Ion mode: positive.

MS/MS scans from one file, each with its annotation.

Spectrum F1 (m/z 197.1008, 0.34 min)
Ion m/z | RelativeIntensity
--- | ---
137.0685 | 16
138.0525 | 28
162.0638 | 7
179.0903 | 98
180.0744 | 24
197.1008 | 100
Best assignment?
Level 2: Arginine | C6H14N4O2 | [M+Na]+ | N=C(N)NCCCC(N)C(=O)O. Belongs to Organic acids and derivatives > Carboxylic acids and derivatives.
Assigned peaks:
  137.0685: C5H10N2NaO+ (CH4N2O lost)
  138.0525: C5H9NNaO2+ (CH5N3 lost)
  179.0903: C6H12N4NaO+ (H2O lost)
  180.0744: C6H11N3NaO2+ (NH3 lost)
  197.1008: C6H14N4NaO2+ precursor

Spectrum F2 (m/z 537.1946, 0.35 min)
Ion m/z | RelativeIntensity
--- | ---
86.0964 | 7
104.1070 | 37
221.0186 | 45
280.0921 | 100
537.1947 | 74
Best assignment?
Composition C16H40N2NaO12P2+; not identified further. Likely class: Glycerophospholipids.
Assigned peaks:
  86.0964: C5H12N+
  104.1070: C5H14NO+
  280.0921: C8H20NNaO6P+
  537.1947: C16H40N2NaO12P2+ precursor

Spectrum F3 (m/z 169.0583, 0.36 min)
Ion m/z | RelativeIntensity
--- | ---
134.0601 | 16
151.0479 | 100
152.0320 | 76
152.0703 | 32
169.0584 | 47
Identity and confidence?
Ion C5H10N2NaO3+, likely [M+Na]+ of C5H10N2O3; structure open. Likely class: Carboxylic acids and derivatives.
Assigned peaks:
  151.0479: C5H8N2NaO2+ (H2O lost)
  152.0320: C5H7NNaO3+ (NH3 lost)
  169.0584: C5H10N2NaO3+ precursor
Ranked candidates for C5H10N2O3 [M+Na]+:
  Glutamine, NC(=O)CCC(N)C(=O)O 0.44
  none of these 0.56
